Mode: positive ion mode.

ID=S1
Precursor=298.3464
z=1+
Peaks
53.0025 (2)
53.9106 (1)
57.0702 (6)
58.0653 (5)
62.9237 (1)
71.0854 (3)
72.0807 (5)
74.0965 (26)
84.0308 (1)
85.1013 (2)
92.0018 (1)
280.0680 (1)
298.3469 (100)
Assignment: The ion is C20H44N+. Likely class: Organonitrogen compounds. (p = 1.00). It comes off at 197 s. Collision energy 53.
Annotated peaks: 298.3469 precursor; 85.1013 C6H13+; 74.0965 C4H12N+; 72.0807 C4H10N+; 71.0854 C5H11+; 58.0653 C3H8N+; 57.0702 C4H9+

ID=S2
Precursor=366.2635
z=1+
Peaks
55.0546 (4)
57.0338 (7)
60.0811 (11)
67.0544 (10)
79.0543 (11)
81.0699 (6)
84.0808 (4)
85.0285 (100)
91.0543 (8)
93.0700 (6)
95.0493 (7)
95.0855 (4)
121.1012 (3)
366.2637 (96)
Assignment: The ion is C21H36NO4+. Likely class: Fatty Acyls. (p = 0.97). It comes off at 324 s. Collision energy 53.
Annotated peaks: 366.2637 precursor; 95.0855 C7H11+; 95.0493 C6H7O+; 93.0700 C7H9+; 91.0543 C7H7+; 85.0285 C4H5O2+; 84.0808 C5H10N+; 81.0699 C6H9+; 79.0543 C6H7+; 67.0544 C5H7+; 60.0811 C3H10N+; 57.0338 C3H5O+; 55.0546 C4H7+

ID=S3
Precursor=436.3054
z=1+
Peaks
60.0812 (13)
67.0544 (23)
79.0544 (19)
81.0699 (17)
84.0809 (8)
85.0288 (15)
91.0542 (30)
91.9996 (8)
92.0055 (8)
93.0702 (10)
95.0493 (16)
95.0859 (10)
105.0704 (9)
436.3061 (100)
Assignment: Lipid: CAR 18:4;O (C25H41NO5, [M+H]+). Only the carbons, unsaturation and extra oxygens of the chain are known. It comes off at 331 s. Collision energy 53.
Annotated peaks: 436.3061 precursor; 105.0704 C8H9+; 95.0859 C7H11+; 95.0493 C6H7O+; 93.0702 C7H9+; 91.0542 C7H7+; 85.0288 C4H5O2+; 84.0809 C5H10N+; 81.0699 C6H9+; 79.0544 C6H7+; 67.0544 C5H7+; 60.0812 C3H10N+

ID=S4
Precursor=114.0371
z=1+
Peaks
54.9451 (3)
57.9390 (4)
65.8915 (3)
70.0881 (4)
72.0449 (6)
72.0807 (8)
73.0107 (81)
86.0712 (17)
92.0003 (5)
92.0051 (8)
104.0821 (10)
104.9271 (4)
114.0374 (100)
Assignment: The ion is C5H8NS+. (p = 0.99). It comes off at 174 s. Collision energy 53.
Annotated peaks: 114.0374 precursor; 73.0107 C3H5S+ (loss of C2H3N)

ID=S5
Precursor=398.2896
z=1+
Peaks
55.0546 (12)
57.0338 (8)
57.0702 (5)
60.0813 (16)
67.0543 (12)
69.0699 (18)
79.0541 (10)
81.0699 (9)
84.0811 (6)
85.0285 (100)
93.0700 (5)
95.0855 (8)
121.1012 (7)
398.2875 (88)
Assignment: [M+H]+ of CAR 15:2;O, C22H39NO5 (rule-based lipid annotation). Only the carbons, unsaturation and extra oxygens of the chain are known. It comes off at 334 s. Collision energy 53.
Annotated peaks: 398.2875 precursor; 121.1012 C9H13+; 95.0855 C7H11+; 93.0700 C7H9+; 85.0285 C4H5O2+; 84.0811 C5H10N+; 81.0699 C6H9+; 79.0541 C6H7+; 69.0699 C5H9+; 67.0543 C5H7+; 60.0813 C3H10N+; 57.0702 C4H9+; 57.0338 C3H5O+; 55.0546 C4H7+

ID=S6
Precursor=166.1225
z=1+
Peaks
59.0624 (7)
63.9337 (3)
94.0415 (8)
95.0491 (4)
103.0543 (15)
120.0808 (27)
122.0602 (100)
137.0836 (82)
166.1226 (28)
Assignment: The ion is C10H16NO+. (p = 1.00). It comes off at 294 s. Collision energy 53.
Annotated peaks: 166.1226 precursor; 137.0836 C8H11NO+•; 122.0602 C7H8NO+ (loss of C3H8); 120.0808 C8H10N+ (loss of C2H6O); 103.0543 C8H7+ (loss of C2H9NO); 95.0491 C6H7O+ (loss of C4H9N)

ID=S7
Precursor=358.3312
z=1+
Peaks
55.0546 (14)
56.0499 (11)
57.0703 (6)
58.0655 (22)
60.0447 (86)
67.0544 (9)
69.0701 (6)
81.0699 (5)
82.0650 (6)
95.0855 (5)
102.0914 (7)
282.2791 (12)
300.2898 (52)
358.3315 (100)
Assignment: Ion C21H44NO3+, likely [M+H]+ of C21H43NO3; structure open. (p = 0.83). It comes off at 290 s. Collision energy 53.
Annotated peaks: 358.3315 precursor; 300.2898 C18H38NO2+ (loss of C3H6O); 282.2791 C18H36NO+ (loss of C3H8O2); 102.0914 C5H12NO+; 95.0855 C7H11+; 82.0650 C5H8N+; 81.0699 C6H9+; 69.0701 C5H9+; 67.0544 C5H7+; 60.0447 C2H6NO+; 58.0655 C3H8N+; 57.0703 C4H9+; 56.0499 C3H6N+; 55.0546 C4H7+

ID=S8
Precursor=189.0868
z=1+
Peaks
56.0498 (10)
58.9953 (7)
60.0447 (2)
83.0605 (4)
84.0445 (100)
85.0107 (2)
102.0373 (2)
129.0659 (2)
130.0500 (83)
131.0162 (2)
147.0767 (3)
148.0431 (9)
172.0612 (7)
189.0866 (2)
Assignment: Aceglutamide, C7H12N2O4, [M+H]+, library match (level 2). SMILES CC(O)=NC(CCC(=N)O)C(=O)O. Compound class: Organic acids and derivatives / Carboxylic acids and derivatives. It comes off at 281 s. Collision energy 53.
Annotated peaks: 189.0866 precursor; 172.0612 C7H10NO4+ (loss of NH3); 130.0500 C5H8NO3+ (loss of C2H5NO); 129.0659 C5H9N2O2+ (loss of C2H4O2); 84.0445 C4H6NO+ (loss of C3H7NO3); 60.0447 C2H6NO+ (loss of C5H7NO3); 56.0498 C3H6N+ (loss of C4H7NO4)

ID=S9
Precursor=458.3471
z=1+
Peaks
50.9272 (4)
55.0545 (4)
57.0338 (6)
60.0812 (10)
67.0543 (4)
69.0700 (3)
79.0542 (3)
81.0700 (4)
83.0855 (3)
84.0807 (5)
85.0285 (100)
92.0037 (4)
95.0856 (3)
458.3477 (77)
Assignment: acylcarnitine; CAR 18:1;O2; C25H47NO6; [M+H]+. It comes off at 337 s. Collision energy 53.
Annotated peaks: 458.3477 precursor; 85.0285 C4H5O2+; 84.0807 C5H10N+; 67.0543 C5H7+; 60.0812 C3H10N+; 57.0338 C3H5O+

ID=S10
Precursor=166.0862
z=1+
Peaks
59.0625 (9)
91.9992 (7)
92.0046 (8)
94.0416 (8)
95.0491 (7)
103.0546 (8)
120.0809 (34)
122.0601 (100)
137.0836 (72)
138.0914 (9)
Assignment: Ion C9H12NO2+, likely [M+H]+ of C9H11NO2; structure open. (p = 0.91). It comes off at 298 s. Collision energy 53.
Annotated peaks: 138.0914 C8H12NO+ (loss of CO); 137.0836 C8H11NO+•; 122.0601 C7H8NO+ (loss of C2H4O); 120.0809 C8H10N+ (loss of CH2O2); 103.0546 C8H7+ (loss of CH5NO2); 95.0491 C6H7O+ (loss of C3H5NO)

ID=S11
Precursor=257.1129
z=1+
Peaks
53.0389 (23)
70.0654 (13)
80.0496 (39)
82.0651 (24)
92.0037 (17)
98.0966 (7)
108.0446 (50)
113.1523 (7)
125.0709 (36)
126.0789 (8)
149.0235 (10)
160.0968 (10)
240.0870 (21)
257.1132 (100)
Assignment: Ion C11H17N2O5+, likely [M+H]+ of C11H16N2O5; structure open. (p = 0.72). It comes off at 223 s. Collision energy 53.
Annotated peaks: 257.1132 precursor; 240.0870 C11H14NO5+ (loss of NH3); 160.0968 C7H14NO3+ (loss of C4H3NO2); 149.0235 C8H5O3+ (loss of C3H12N2O2); 125.0709 C6H9N2O+ (loss of C5H8O4); 108.0446 C6H6NO+ (loss of C5H11NO4); 98.0966 C6H12N+ (loss of C5H5NO5); 82.0651 C5H8N+ (loss of C6H9NO5); 80.0496 C5H6N+ (loss of C6H11NO5); 70.0654 C4H8N+ (loss of C7H9NO5); 53.0389 C4H5+
Structure candidates for C11H16N2O5 [M+H]+, most likely first: 1-(beta-Ribofuranosyl)-1,4-dihydronicotinamide, NC(=O)C1=CN(C2OC(CO)C(O)C2O)C=CC1: 0.41; other: 0.59

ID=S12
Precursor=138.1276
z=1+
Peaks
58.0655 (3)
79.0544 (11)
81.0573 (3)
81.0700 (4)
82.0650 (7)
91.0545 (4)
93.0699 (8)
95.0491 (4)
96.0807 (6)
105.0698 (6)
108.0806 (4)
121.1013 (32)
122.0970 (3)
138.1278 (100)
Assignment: The ion is C9H16N+. (p = 1.00). It comes off at 259 s. Collision energy 53.
Annotated peaks: 138.1278 precursor; 122.0970 C8H12N+ (loss of CH4); 121.1013 C9H13+ (loss of NH3); 108.0806 C7H10N+ (loss of C2H6); 96.0807 C6H10N+ (loss of C3H6); 93.0699 C7H9+ (loss of C2H7N); 82.0650 C5H8N+ (loss of C4H8); 81.0700 C6H9+ (loss of C3H7N); 79.0544 C6H7+ (loss of C3H9N); 58.0655 C3H8N+ (loss of C6H8)

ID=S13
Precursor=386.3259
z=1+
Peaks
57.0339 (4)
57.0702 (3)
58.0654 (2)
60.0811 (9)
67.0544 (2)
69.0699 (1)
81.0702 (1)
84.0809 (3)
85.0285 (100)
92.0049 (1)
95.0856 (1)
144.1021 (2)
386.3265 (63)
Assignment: The ion is C22H44NO4+. Likely class: Fatty Acyls. (p = 1.00). It comes off at 317 s. Collision energy 53.
Annotated peaks: 386.3265 precursor; 85.0285 C4H5O2+; 60.0811 C3H10N+

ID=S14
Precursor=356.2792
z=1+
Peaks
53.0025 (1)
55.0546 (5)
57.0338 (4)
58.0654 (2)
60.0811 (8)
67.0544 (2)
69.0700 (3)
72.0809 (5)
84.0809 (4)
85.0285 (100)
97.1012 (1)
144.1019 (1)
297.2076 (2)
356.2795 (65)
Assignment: Fragments are those of a acylcarnitine. Mass fits CAR 13:1, C20H37NO4, as [M+H]+. The chain is known only by its carbons and double bonds. It comes off at 320 s. Collision energy 53.
Annotated peaks: 356.2795 precursor; 85.0285 C4H5O2+; 72.0809 C4H10N+; 60.0811 C3H10N+; 57.0338 C3H5O+; 55.0546 C4H7+

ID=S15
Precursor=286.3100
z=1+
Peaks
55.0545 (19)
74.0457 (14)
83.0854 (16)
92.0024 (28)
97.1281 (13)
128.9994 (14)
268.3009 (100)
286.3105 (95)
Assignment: The ion is C18H40NO+. (p = 0.98). It comes off at 294 s. Collision energy 53.
Annotated peaks: 286.3105 precursor; 268.3009 C18H38N+ (loss of H2O); 83.0854 C6H11+; 55.0545 C4H7+

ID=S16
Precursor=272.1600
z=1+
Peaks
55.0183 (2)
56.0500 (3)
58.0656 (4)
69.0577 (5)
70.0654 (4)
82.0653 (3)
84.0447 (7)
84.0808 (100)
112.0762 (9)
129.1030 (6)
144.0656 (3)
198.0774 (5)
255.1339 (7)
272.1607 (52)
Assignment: C12H22N3O4+ fits the precursor and fragments; [M+H]+ of C12H21N3O4. Structure not assigned. It comes off at 181 s. Collision energy 53.
Annotated peaks: 272.1607 precursor; 255.1339 C12H19N2O4+ (loss of NH3); 129.1030 C6H13N2O+ (loss of C6H9NO3); 112.0762 C6H10NO+ (loss of C6H12N2O3); 84.0808 C5H10N+ (loss of C7H12N2O4); 84.0447 C4H6NO+ (loss of C8H16N2O3); 70.0654 C4H8N+

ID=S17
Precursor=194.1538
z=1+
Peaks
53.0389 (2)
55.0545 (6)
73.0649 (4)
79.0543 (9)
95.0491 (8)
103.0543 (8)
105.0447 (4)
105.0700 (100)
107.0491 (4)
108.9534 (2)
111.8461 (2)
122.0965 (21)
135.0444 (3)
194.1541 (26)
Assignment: Ion C12H20NO+, likely [M+H]+ of C12H19NO; structure open. Likely class: Benzene and substituted derivatives. (p = 0.99). It comes off at 281 s. Collision energy 53.
Annotated peaks: 194.1541 precursor; 122.0965 C8H12N+ (loss of C4H8O); 107.0491 C7H7O+ (loss of C5H13N); 105.0700 C8H9+ (loss of C4H11NO); 103.0543 C8H7+ (loss of C4H13NO); 95.0491 C6H7O+ (loss of C6H13N); 79.0543 C6H7+ (loss of C6H13NO); 73.0649 C4H9O+ (loss of C8H11N); 55.0545 C4H7+ (loss of C8H13NO)
Structure candidates for C12H19NO [M+H]+, most likely first: 2-methyl-2-(2-phenylethylamino)propan-1-ol, CC(C)(CO)NCCc1ccccc1 (in silico): 0.16; other: 0.84

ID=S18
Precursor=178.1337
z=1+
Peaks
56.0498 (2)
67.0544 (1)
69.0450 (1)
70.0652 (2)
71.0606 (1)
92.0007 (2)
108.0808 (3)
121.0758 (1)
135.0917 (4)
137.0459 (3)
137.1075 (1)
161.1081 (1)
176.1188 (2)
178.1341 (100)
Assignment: The ion is C10H16N3+. (p = 1.00). It comes off at 252 s. Collision energy 53.
Annotated peaks: 178.1341 precursor; 161.1081 C10H13N2+ (loss of NH3); 137.1075 C8H13N2+ (loss of C2H3N); 135.0917 C8H11N2+ (loss of C2H5N); 121.0758 C7H9N2+ (loss of C3H7N); 108.0808 C7H10N+ (loss of C3H6N2); 71.0606 C3H7N2+ (loss of C7H9N); 70.0652 C4H8N+ (loss of C6H8N2); 69.0450 C3H5N2+ (loss of C7H11N); 67.0544 C5H7+ (loss of C5H9N3); 56.0498 C3H6N+ (loss of C7H10N2)

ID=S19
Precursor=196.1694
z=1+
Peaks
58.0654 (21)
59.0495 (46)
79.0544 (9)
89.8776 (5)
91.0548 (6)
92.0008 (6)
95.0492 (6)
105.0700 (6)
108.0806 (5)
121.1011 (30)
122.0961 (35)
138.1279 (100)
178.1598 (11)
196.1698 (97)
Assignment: The ion is C12H22NO+. (p = 0.99). It comes off at 259 s. Collision energy 53.
Annotated peaks: 196.1698 precursor; 178.1598 C12H20N+ (loss of H2O); 138.1279 C9H16N+ (loss of C3H6O); 122.0961 C8H12N+ (loss of C4H10O); 121.1011 C9H13+ (loss of C3H9NO); 108.0806 C7H10N+ (loss of C5H12O); 105.0700 C8H9+ (loss of C4H13NO); 95.0492 C6H7O+ (loss of C6H15N); 91.0548 C7H7+ (loss of C5H15NO); 79.0544 C6H7+ (loss of C6H15NO); 59.0495 C3H7O+ (loss of C9H15N); 58.0654 C3H8N+ (loss of C9H14O)

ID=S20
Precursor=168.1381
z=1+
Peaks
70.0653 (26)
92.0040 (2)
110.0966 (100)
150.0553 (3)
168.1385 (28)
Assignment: The ion is C10H18NO+. (p = 0.99). It comes off at 265 s. Collision energy 53.
Annotated peaks: 168.1385 precursor; 110.0966 C7H12N+ (loss of C3H6O); 70.0653 C4H8N+ (loss of C6H10O)

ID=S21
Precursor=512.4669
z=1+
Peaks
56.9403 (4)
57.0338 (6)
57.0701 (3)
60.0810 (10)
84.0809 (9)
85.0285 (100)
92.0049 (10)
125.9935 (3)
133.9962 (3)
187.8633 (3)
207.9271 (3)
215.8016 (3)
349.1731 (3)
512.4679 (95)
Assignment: The ion is C31H62NO4+. Likely class: Fatty Acyls. (p = 1.00). It comes off at 298 s. Collision energy 53.
Annotated peaks: 512.4679 precursor; 85.0285 C4H5O2+; 84.0809 C5H10N+; 60.0810 C3H10N+; 57.0338 C3H5O+

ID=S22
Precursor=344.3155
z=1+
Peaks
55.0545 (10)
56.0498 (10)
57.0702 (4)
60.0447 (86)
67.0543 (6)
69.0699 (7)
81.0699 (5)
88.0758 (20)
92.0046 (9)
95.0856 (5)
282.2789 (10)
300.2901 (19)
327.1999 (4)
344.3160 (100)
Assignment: Best ion formula, uncertain: C20H42NO3+. (p = 0.74). It comes off at 258 s. Collision energy 53.
Annotated peaks: 344.3160 precursor; 300.2901 C18H38NO2+ (loss of C2H4O); 282.2789 C18H36NO+ (loss of C2H6O2); 95.0856 C7H11+; 88.0758 C4H10NO+; 81.0699 C6H9+; 69.0699 C5H9+; 67.0543 C5H7+; 60.0447 C2H6NO+; 57.0702 C4H9+; 56.0498 C3H6N+; 55.0545 C4H7+
Structure candidates for C20H41NO3 [M+H]+, most likely first: 4-(hydroxymethyl)-2-methyl-6-tetradecyl-1,3-oxazinan-5-ol, CCCCCCCCCCCCCCC1OC(C)NC(CO)C1O: 0.07; other: 0.93

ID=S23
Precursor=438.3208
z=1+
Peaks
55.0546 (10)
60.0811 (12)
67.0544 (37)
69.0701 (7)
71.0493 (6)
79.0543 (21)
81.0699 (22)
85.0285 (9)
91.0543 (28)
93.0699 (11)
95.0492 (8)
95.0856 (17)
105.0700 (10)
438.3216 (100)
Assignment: The ion is C25H44NO5+. (p = 1.00). It comes off at 324 s. Collision energy 53.
Annotated peaks: 438.3216 precursor; 105.0700 C8H9+; 95.0856 C7H11+; 95.0492 C6H7O+; 93.0699 C7H9+; 91.0543 C7H7+; 85.0285 C4H5O2+; 81.0699 C6H9+; 79.0543 C6H7+; 71.0493 C4H7O+; 69.0701 C5H9+; 67.0544 C5H7+; 60.0811 C3H10N+; 55.0546 C4H7+

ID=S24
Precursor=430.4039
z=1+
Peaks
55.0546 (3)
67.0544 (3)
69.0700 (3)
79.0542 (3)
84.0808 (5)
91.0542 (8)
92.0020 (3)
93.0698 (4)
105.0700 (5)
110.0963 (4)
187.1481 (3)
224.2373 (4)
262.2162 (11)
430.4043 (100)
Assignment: C29H52NO+ fits the precursor and fragments; [M+H]+ of C29H51NO. Structure not assigned. It comes off at 226 s. Collision energy 53.
Annotated peaks: 430.4043 precursor; 262.2162 C17H28NO+ (loss of C12H24); 224.2373 C15H30N+; 187.1481 C14H19+; 110.0963 C7H12N+; 105.0700 C8H9+; 93.0698 C7H9+; 91.0542 C7H7+; 84.0808 C5H10N+; 79.0542 C6H7+; 69.0700 C5H9+; 67.0544 C5H7+; 55.0546 C4H7+

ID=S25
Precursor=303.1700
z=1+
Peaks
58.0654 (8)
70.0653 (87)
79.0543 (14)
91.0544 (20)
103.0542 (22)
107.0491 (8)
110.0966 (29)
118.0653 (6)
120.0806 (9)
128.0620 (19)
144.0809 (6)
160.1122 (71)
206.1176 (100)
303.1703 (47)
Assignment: Ion C17H23N2O3+, likely [M+H]+ of C17H22N2O3; structure open. Likely class: Carboxylic acids and derivatives. (p = 0.84). It comes off at 194 s. Collision energy 53.
Annotated peaks: 303.1703 precursor; 206.1176 C12H16NO2+ (loss of C5H7NO); 160.1122 C11H14N+ (loss of C6H9NO3); 144.0809 C10H10N+ (loss of C7H13NO3); 128.0620 C10H8+•; 120.0806 C8H10N+ (loss of C9H13NO3); 118.0653 C8H8N+ (loss of C9H15NO3); 110.0966 C7H12N+ (loss of C10H11NO3); 107.0491 C7H7O+ (loss of C10H16N2O2); 103.0542 C8H7+; 91.0544 C7H7+; 79.0543 C6H7+; 70.0653 C4H8N+; 58.0654 C3H8N+
Structure candidates for C17H22N2O3 [M+H]+, most likely first: CC1(C)N2CCCC2C(=O)N1C(Cc1ccccc1)C(=O)O (in silico): 0.19; other: 0.81

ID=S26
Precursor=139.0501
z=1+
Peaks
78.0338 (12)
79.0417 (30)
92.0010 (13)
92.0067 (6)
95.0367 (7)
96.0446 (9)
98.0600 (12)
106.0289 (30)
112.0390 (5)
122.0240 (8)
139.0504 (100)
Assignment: The ion is C6H7N2O2+. Likely class: Pyridines and derivatives. (p = 1.00). It comes off at 210 s. Collision energy 53.
Annotated peaks: 139.0504 precursor; 122.0240 C6H4NO2+ (loss of NH3); 112.0390 C5H6NO2+ (loss of HCN); 96.0446 C5H6NO+ (loss of HNCO); 95.0367 C5H5NO+•; 92.0010 C4N2O+•; 79.0417 C5H5N+•; 78.0338 C5H4N+ (loss of CH3NO2)

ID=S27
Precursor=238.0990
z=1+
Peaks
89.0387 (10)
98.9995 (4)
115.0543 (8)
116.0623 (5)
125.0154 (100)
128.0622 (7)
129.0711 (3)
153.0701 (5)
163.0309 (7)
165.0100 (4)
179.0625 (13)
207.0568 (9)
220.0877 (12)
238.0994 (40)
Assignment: The ion is C13H17ClNO+. Likely class: Benzene and substituted derivatives. (p = 1.00). It comes off at 229 s. Collision energy 53.
Annotated peaks: 238.0994 precursor; 207.0568 C12H12ClO+ (loss of CH5N); 179.0625 C11H12Cl+ (loss of C2H5NO); 165.0100 C9H6ClO+ (loss of C4H11N); 163.0309 C10H8Cl+ (loss of C3H9NO); 125.0154 C7H6Cl+ (loss of C6H11NO); 115.0543 C9H7+ (loss of C4H10ClNO); 98.9995 C5H4Cl+ (loss of C8H13NO); 89.0387 C7H5+ (loss of C6H12ClNO)

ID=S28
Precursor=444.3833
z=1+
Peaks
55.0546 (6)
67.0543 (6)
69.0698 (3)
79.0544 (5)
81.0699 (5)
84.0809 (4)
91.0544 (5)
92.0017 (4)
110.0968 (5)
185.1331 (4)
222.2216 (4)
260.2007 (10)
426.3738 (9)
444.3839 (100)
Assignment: The ion is C29H50NO2+. (p = 0.91). It comes off at 252 s. Collision energy 53.
Annotated peaks: 444.3839 precursor; 426.3738 C29H48NO+ (loss of H2O); 260.2007 C17H26NO+ (loss of C12H24O); 222.2216 C15H28N+; 185.1331 C14H17+; 110.0968 C7H12N+; 91.0544 C7H7+; 84.0809 C5H10N+; 81.0699 C6H9+; 79.0544 C6H7+; 69.0698 C5H9+; 67.0543 C5H7+; 55.0546 C4H7+

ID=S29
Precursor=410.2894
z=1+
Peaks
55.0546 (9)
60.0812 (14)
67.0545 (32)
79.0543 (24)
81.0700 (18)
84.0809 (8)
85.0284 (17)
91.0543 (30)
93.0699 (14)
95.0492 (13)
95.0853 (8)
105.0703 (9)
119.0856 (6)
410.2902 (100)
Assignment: [M+H]+ of CAR 16:3;O, C23H39NO5 (rule-based lipid annotation). It comes off at 333 s. Collision energy 53.
Annotated peaks: 410.2902 precursor; 119.0856 C9H11+; 105.0703 C8H9+; 95.0853 C7H11+; 95.0492 C6H7O+; 93.0699 C7H9+; 91.0543 C7H7+; 85.0284 C4H5O2+; 84.0809 C5H10N+; 81.0700 C6H9+; 79.0543 C6H7+; 67.0545 C5H7+; 60.0812 C3H10N+; 55.0546 C4H7+

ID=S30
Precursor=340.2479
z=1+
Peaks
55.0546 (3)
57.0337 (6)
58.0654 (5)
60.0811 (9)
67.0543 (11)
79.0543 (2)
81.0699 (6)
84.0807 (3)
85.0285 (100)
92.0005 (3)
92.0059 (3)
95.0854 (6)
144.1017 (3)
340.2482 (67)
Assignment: acylcarnitine; CAR 12:2; C19H33NO4; [M+H]+. The chain is known only by its carbons and double bonds. It comes off at 327 s. Collision energy 53.
Annotated peaks: 340.2482 precursor; 95.0854 C7H11+; 85.0285 C4H5O2+; 81.0699 C6H9+; 67.0543 C5H7+; 60.0811 C3H10N+; 58.0654 C3H8N+; 57.0337 C3H5O+

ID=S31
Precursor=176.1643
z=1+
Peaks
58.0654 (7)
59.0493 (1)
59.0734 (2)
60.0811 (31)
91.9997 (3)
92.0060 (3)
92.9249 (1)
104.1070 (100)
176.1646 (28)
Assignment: The ion is C9H22NO2+. (p = 1.00). It comes off at 268 s. Collision energy 53.
Annotated peaks: 176.1646 precursor; 104.1070 C5H14NO+ (loss of C4H8O); 60.0811 C3H10N+ (loss of C6H12O2); 58.0654 C3H8N+ (loss of C6H14O2)

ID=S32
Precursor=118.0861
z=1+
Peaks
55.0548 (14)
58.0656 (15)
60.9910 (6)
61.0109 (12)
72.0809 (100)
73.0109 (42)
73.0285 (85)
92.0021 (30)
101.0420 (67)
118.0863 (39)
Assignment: The ion is C5H12NO2+. Likely class: Carboxylic acids and derivatives. (p = 1.00). It comes off at 178 s. Collision energy 53.
Annotated peaks: 118.0863 precursor; 73.0285 C3H5O2+ (loss of C2H7N); 72.0809 C4H10N+ (loss of CH2O2); 58.0656 C3H8N+ (loss of C2H4O2); 55.0548 C4H7+ (loss of CH5NO2)

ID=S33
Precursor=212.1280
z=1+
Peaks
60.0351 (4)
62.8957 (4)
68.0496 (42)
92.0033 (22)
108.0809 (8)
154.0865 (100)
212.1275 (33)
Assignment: The ion is C11H18NO3+. (p = 0.96). It comes off at 230 s. Collision energy 53.
Annotated peaks: 212.1275 precursor; 154.0865 C8H12NO2+ (loss of C3H6O); 108.0809 C7H10N+ (loss of C4H8O3); 68.0496 C4H6N+ (loss of C7H12O3)

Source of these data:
Source: Mus musculus
Instrument: Thermo Q Exactive Orbitrap
Time: 4 h after injection
Material: duodenum intestinal content
Treatment: intracerebroventricular leptin
Dose: 3 µg per mouse
Sample metadata: treatment group: Leptin; chromatography: HILIC; Merck SeQuant ZIC-HILIC (150 x 2.1 mm, 5 µm)
Title: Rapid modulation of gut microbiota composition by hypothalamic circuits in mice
